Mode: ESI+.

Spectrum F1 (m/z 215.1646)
• 67.0547[29%] C5H7+
• 69.0703[18%] C5H9+
• 71.0495[90%] C4H7O+
• 80.9481[67%]
• 89.0598[42%]
• 95.0856[100%] C7H11+
• 109.1014[85%] C8H13+
• 127.1119[41%] C8H15O+ loss of C4H8O2
• 155.0705[24%]
• 173.0810[19%]
Ion C12H23O3+, likely [M+H]+ of C12H22O3; structure open. RT = 3.9 min

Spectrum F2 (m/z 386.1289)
• 106.0653[12%] C7H8N+
• 108.0445[9%] C6H6NO+
• 156.0117[20%] C6H6NO2S+
• 189.1351[8%]
• 229.1090[69%] C12H13N4O+
• 230.1173[40%] C14H16NO2+
• 231.1242[38%] C12H15N4O+
• 248.8839[8%]
• 320.1507[10%] C18H18N5O+ loss of H2O2S
• 386.1284[100%] C18H20N5O3S+ precursor
Ion C18H20N5O3S+, likely [M+H]+ of C18H19N5O3S; structure open. RT = 4.4 min.
Possible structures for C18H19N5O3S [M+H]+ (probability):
- Nc1ccc(S(=O)(=O)Nc2nc3ccccc3nc2N2CCOCC2)cc1: 0.11
- not listed: 0.89

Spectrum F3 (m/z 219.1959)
• 55.0548[27%] C4H7+
• 57.0704[45%] C4H9+
• 82.9452[5%]
• 83.0857[11%] C6H11+
• 89.0599[100%]
• 90.9768[18%]
• 101.0962[22%] C6H13O+
• 107.0704[13%] C4H11O3+
• 145.1225[6%] C8H17O2+ loss of C4H10O
• 163.1330[4%] C8H19O3+ loss of C4H8
Composition C12H27O3+; not identified further. RT = 4.9 min

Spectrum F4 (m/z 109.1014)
• 55.0548[6%] C4H7+ loss of C4H6
• 67.0547[100%] C5H7+ loss of C3H6
• 68.0580[5%]
• 79.0545[3%]
• 81.0702[32%] C6H9+ loss of C2H4
• 87.0042[4%]
• 100.0245[4%]
• 105.0035[6%]
• 107.0858[4%]
• 109.1014[90%] C8H13+ precursor
Composition C8H13+; not identified further. RT = 3.3 min

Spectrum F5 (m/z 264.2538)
• 57.0704[32%] C4H9+
• 71.0859[31%] C5H11+
• 85.1014[33%] C6H13+
• 86.1047[3%]
• 89.0598[97%]
• 90.0632[4%]
• 107.0704[100%] C4H11O3+
• 108.0736[4%]
• 128.9536[11%]
• 247.2270[22%] C14H31O3+ loss of NH3
Ion C14H34NO3+, likely [M+NH4]+ of C14H30O3; structure open. RT = 5.2 min.
Possible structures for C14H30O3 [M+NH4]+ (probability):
- 2-(2-decoxyethoxy)ethanol, CCCCCCCCCCOCCOCCO: 0.24
- 2-[2-(8-methylnonoxy)ethoxy]ethanol, CC(C)CCCCCCCOCCOCCO: 0.08
- 2-[2-(7-methylnonoxy)ethoxy]ethanol, CCC(C)CCCCCCOCCOCCO: 0.04
- not listed: 0.64

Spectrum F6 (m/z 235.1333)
• 57.0705[100%] C4H9+
• 71.0859[16%] C5H11+
• 73.0288[20%] C3H5O2+
• 89.0599[18%]
• 90.9767[28%]
• 107.0704[23%] C4H11O3+
• 115.0757[8%] C6H11O2+
• 151.0756[9%] C9H11O2+ loss of C5H8O
• 179.0705[44%] C10H11O3+ loss of C4H8
• 235.1331[75%] C14H19O3+ precursor
Ion C14H19O3+, likely [M+H]+ of C14H18O3; structure open. RT = 4.5 min

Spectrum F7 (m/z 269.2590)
• 55.0548[7%] C4H7+
• 57.0704[13%] C4H9+
• 61.0402[14%]
• 69.0703[14%] C5H9+
• 73.0400[66%] C2H5N2O+
• 83.0857[19%] C6H11+
• 97.1013[13%] C7H13+
• 135.1170[7%] C10H15+
• 226.2532[11%] C15H32N+ loss of HNCO
• 269.2590[100%] C16H33N2O+ precursor
Ion C16H33N2O+, likely [M+H]+ of C16H32N2O; structure open. RT = 4.6 min

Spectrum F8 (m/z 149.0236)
• 65.0391[4%] C5H5+ loss of C3O3
• 93.0338[2%] C6H5O+ loss of C2O2
• 100.0245[6%]
• 105.0337[31%] C7H5O+ loss of CO2
• 106.0371[2%]
• 110.0090[2%]
• 111.0441[1%]
• 121.0286[21%] C7H5O2+ loss of CO
• 128.0195[12%]
• 149.0237[100%] C8H5O3+ precursor
Composition C8H5O3+; not identified further. RT = 5.6 min

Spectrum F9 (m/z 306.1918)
• 59.0496[10%] C3H7O+
• 67.0546[12%] C5H7+
• 69.0702[9%] C5H9+
• 79.0545[7%] C6H7+
• 81.0700[6%] C6H9+
• 85.0649[6%] C5H9O+
• 90.9768[18%]
• 97.0649[31%] C6H9O+
• 101.0598[25%] C5H9O2+
• 113.0598[100%] C6H9O2+
Ion C14H28NO6+, likely [M+NH4]+ of C14H24O6; structure open. RT = 3.4 min

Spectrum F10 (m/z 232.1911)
• 67.0547[25%] C5H7+
• 71.0496[40%] C4H7O+
• 73.0288[11%] C3H5O2+
• 81.0701[6%] C6H9+
• 89.0599[81%]
• 90.0632[4%]
• 107.0704[100%] C4H11O3+
• 108.0738[4%]
• 109.1014[29%] C8H13+
• 127.1120[15%] C8H15O+
Composition C12H26NO3+; not identified further. RT = 3.9 min

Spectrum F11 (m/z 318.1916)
• 55.0184[16%] C3H3O+
• 57.0703[7%] C4H9+
• 69.0704[5%] C5H9+
• 90.9768[7%]
• 95.0856[6%] C7H11+
• 97.0649[5%] C6H9O+
• 99.0443[5%] C5H7O2+
• 107.0857[5%] C8H11+
• 113.0598[100%] C6H9O2+
• 242.2120[10%]
Ion C15H28NO6+, likely [M+NH4]+ of C15H24O6; structure open. RT = 4.4 min.
Possible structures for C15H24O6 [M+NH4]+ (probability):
- 2-[2-(2-prop-2-enoyloxypropoxy)propoxy]propyl prop-2-enoate, C=CC(=O)OCC(C)OCC(C)OCC(C)OC(=O)C=C: 0.21
- C=CC(=O)OCC(C)OCC(C)OC(C)COC(=O)C=C: 0.18
- C=CC(=O)OC(C)COCC(C)OCC(C)OC(=O)C=C: 0.05
- not listed: 0.56

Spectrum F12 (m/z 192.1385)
• 58.0657[6%] C3H8N+
• 72.0448[4%] C3H6NO+
• 100.0758[7%] C5H10NO+ loss of C7H8
• 110.0089[4%]
• 119.0493[100%] C8H7O+ loss of C4H11N
• 120.0526[9%]
• 128.0195[14%]
• 133.0649[4%]
• 135.0442[10%]
• 192.1385[82%] C12H18NO+ precursor
Composition C12H18NO+; not identified further. Class: Benzene and substituted derivatives. RT = 3.8 min

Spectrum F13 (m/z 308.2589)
• 85.0650[100%] C5H9O+
• 86.0684[5%]
• 90.9768[6%]
• 113.0599[46%] C6H9O2+
• 199.1484[16%]
• 215.1797[6%] C16H23+ loss of C3H11NO2
• 255.2111[39%] C19H27+ loss of 2 H2O + NH3
• 256.2144[7%]
• 273.2216[23%] C19H29O+ loss of H2O + NH3
• 291.2324[7%] C19H31O2+ loss of NH3
Ion C19H34NO2+, likely [M+NH4]+ of C19H30O2; structure open. RT = 5.8 min.
Possible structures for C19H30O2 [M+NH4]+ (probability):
- Androsterone, CC12CCC3C(CCC4CC(O)CCC43C)C1CCC2=O: 0.11
- 3-Hydroxyandrostan-16-one, CC12CCC3C(CCC4CC(O)CCC43C)C1CC(=O)C2: 0.11
- not listed: 0.78

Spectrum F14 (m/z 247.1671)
• 64.9778[12%]
• 71.8852[3%]
• 74.1019[3%]
• 90.9768[3%]
• 96.9582[3%]
• 124.0871[100%] C6H10N3+
• 125.0905[10%]
• 148.0872[6%] C8H10N3+ loss of C4H9N3
• 169.0855[4%]
• 234.2759[3%]
Composition C12H19N6+; not identified further. RT = 4.5 min

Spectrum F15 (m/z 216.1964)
• 69.0703[36%] C5H9+
• 80.9482[46%]
• 81.0701[47%] C6H9+
• 83.0858[64%] C6H11+
• 97.1013[53%] C7H13+
• 107.0858[37%] C8H11+
• 121.1014[37%] C9H13+ loss of C3H13NO2
• 155.0706[34%]
• 163.1484[100%] C12H19+ loss of 2 H2O + NH3
• 181.1589[50%] C12H21O+ loss of H2O + NH3
Composition C12H26NO2+; not identified further. RT = 3.4 min

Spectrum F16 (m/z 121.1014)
• 56.9653[13%]
• 70.0130[16%]
• 79.0182[50%]
• 79.0546[20%] C6H7+ loss of C3H6
• 88.0234[17%]
• 91.0543[11%] C7H7+ loss of C2H6
• 93.0700[38%] C7H9+ loss of C2H4
• 95.0492[8%]
• 105.0700[64%] C8H9+ loss of CH4
• 121.1013[100%] C9H13+ precursor
Composition C9H13+; not identified further. RT = 4.6 min

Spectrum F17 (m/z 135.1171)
• 59.0498[6%]
• 60.0698[6%]
• 73.0652[17%]
• 91.0544[22%] C7H7+ loss of C3H8
• 93.0674[7%]
• 93.0700[33%] C7H9+ loss of C3H6
• 94.0654[8%]
• 107.0856[49%] C8H11+ loss of C2H4
• 119.0857[41%] C9H11+ loss of CH4
• 135.1171[100%] C10H15+ precursor
Composition C10H15+; not identified further. RT = 4.6 min

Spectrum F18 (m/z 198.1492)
• 69.0703[55%] C5H9+
• 81.0702[38%] C6H9+
• 93.0700[30%] C7H9+
• 95.0857[47%] C7H11+
• 97.0649[36%] C6H9O+
• 107.0857[37%] C8H11+ loss of C3H9NO2
• 135.1170[100%] C10H15+ loss of CH5NO2
• 152.1436[80%] C10H18N+ loss of CH2O2
• 153.1277[45%] C10H17O+ loss of CH3NO
• 198.1491[87%] C11H20NO2+ precursor
Composition C11H20NO2+; not identified further. RT = 3.1 min

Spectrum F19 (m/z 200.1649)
• 67.0547[36%] C5H7+
• 69.0703[30%] C5H9+
• 71.0495[33%] C4H7O+
• 81.0702[100%] C6H9+
• 85.0650[61%] C5H9O+
• 95.0857[92%] C7H11+
• 128.1436[27%]
• 128.9509[23%]
• 147.1171[47%] C11H15+ loss of 2 H2O + NH3
• 165.1277[33%] C11H17O+ loss of H2O + NH3
Composition C11H22NO2+; not identified further. RT = 3.3 min

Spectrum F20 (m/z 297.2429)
• 83.0858[22%] C6H11+
• 93.0701[22%] C7H9+
• 95.0857[23%] C7H11+
• 107.0857[42%] C8H11+
• 109.1014[19%] C8H13+
• 121.1014[23%] C9H13+
• 135.1170[100%] C10H15+
• 153.1277[12%] C10H17O+
• 191.1796[26%] C14H23+
• 209.1902[22%] C14H25O+ loss of C4H8O2
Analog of FA 14:1; mass difference +70.0419, +C4H6O. That gives C18H32O3 ([M+H]+). The scaffold is a hypothesis. RT = 4.6 min

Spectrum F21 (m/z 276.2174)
• 67.0547[11%] C5H7+
• 81.0702[3%]
• 89.0599[99%]
• 90.0632[4%]
• 107.0706[3%]
• 109.1014[6%] C8H13+
• 133.0862[28%]
• 151.0968[100%] C6H15O4+
• 152.1001[6%]
• 171.1381[4%]
Tentative composition C14H30NO4+. RT = 4.0 min

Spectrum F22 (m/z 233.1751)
• 57.0341[100%] C3H5O+
• 59.0497[25%] C3H7O+
• 73.0288[37%] C3H5O2+
• 95.0859[10%] C7H11+
• 97.0650[18%] C6H9O+
• 111.0443[11%] C6H7O2+
• 155.0701[17%]
• 173.0808[28%]
• 188.0921[19%]
• 217.1076[53%]
Composition C12H25O4+; not identified further. RT = 3.3 min

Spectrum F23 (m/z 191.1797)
• 55.0548[15%] C4H7+
• 69.0703[13%] C5H9+
• 83.0858[23%] C6H11+
• 91.0544[15%] C7H7+
• 93.0700[29%] C7H9+ loss of C7H14
• 107.0857[61%] C8H11+ loss of C6H12
• 119.0858[33%] C9H11+ loss of C5H12
• 121.1014[37%] C9H13+ loss of C5H10
• 128.0195[16%]
• 135.1170[100%] C10H15+ loss of C4H8
Composition C14H23+; not identified further. Possibly formed in the source. RT = 4.6 min

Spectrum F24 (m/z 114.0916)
• 55.0184[3%] C3H3O+ loss of C3H9N
• 69.0702[3%] C5H9+ loss of CH3NO
• 70.0656[6%] C4H8N+ loss of C2H4O
• 71.0295[9%]
• 72.0811[9%] C4H10N+ loss of C2H2O
• 72.9376[6%]
• 74.0968[3%]
• 86.0603[11%] C4H8NO+ loss of C2H4
• 96.0809[11%] C6H10N+ loss of H2O
• 114.0916[100%] C6H12NO+ precursor
Composition C6H12NO+; not identified further. RT = 3.2 min

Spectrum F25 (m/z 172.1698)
• 60.0449[7%] C2H6NO+
• 89.0710[3%]
• 95.0857[3%] C7H11+ loss of C3H11NO
• 100.1122[42%] C6H14N+ loss of C4H8O
• 101.1156[4%]
• 116.1072[18%] C6H14NO+ loss of C4H8
• 128.1436[6%] C8H18N+ loss of C2H4O
• 130.1593[17%] C8H20N+ loss of C2H2O
• 142.1469[3%]
• 172.1698[100%] C10H22NO+ precursor
Ion C10H22NO+, likely [M+H]+ of C10H21NO; structure open. RT = 4.0 min.
Possible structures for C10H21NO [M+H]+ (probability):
- N,N-Dibutylacetamide, CCCCN(CCCC)C(C)=O: 0.18
- not listed: 0.82

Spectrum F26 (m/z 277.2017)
• 57.0704[20%] C4H9+
• 64.9778[7%]
• 80.9481[12%]
• 90.9768[4%]
• 115.0754[4%]
• 149.0237[9%]
• 157.0497[4%]
• 171.1383[100%] C10H19O2+
• 172.1414[11%]
• 219.0567[5%]
Ion C14H29O5+, likely [M+H]+ of C14H28O5; structure open. RT = 4.1 min.
Possible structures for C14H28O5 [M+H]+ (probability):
- 2-[2-(2-hydroxyethoxy)ethoxy]ethyl octanoate, CCCCCCCC(=O)OCCOCCOCCO: 0.58
- not listed: 0.42

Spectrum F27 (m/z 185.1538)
• 69.0703[16%] C5H9+
• 83.0858[13%] C6H11+
• 84.9599[36%]
• 85.0650[18%] C5H9O+
• 107.0857[20%] C8H11+ loss of C3H10O2
• 109.1014[33%] C8H13+ loss of C3H8O2
• 114.9565[12%]
• 123.1170[100%] C9H15+ loss of C2H6O2
• 149.1327[22%] C11H17+ loss of 2 H2O
• 167.1433[18%] C11H19O+ loss of H2O
Ion C11H21O2+, likely [M+H]+ of C11H20O2; structure open. RT = 3.7 min.
Possible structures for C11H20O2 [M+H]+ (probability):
- undecane-2,9-dione, CCC(=O)CCCCCCC(C)=O: 0.10
- CCC(=O)C1(C)CC(O)CC1(C)C: 0.04
- not listed: 0.86

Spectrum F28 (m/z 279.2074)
• 57.0704[4%]
• 73.0400[3%]
• 80.9482[3%]
• 149.0238[2%]
• 163.1120[10%] C11H15O+
• 219.1748[100%] C15H23O+ loss of CH4N2O
• 220.1781[18%]
• 279.2076[2%] C16H27N2O2+ precursor
Ion C16H27N2O2+, likely [M+H]+ of C16H26N2O2; structure open. RT = 5.0 min.
Possible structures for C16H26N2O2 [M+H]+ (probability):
- (3,5-ditert-butyl-4-hydroxyphenyl)methylurea, CC(C)(C)c1cc(CNC(N)=O)cc(C(C)(C)C)c1O: 0.30
- CN(Cc1cc(C(C)(C)C)c(O)c(C(C)(C)C)c1)N=O (in silico): 0.09
- not listed: 0.61

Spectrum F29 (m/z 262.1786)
• 80.9482[4%]
• 83.0494[33%] C5H7O+
• 90.9769[14%]
• 111.0442[5%] C6H7O2+
• 129.0549[12%]
• 143.0705[4%]
• 185.1175[100%]
• 186.1207[10%]
• 245.1381[6%]
• 262.1787[22%] C14H25NNaO2+ precursor
Composition C14H25NNaO2+; not identified further. This ion alone may not settle the call. RT = 4.1 min

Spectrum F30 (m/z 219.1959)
• 57.0704[5%] C4H9+
• 67.0547[5%] C5H7+
• 81.0703[2%]
• 82.9452[3%]
• 90.9768[30%]
• 109.1014[100%] C8H13+
• 110.1048[10%]
• 127.1119[28%]
• 128.1153[3%]
• 145.1226[7%] C8H17O2+ loss of C4H10O
Ion C12H27O3+, likely [M+H]+ of C12H26O3; structure open. RT = 3.3 min

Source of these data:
Acquired on: Q Exactive
Run type: blank
Method: C18 positive mode DDA Q Exactive
Dataset: Maternal Infant Mouse Antibiotics
Accession: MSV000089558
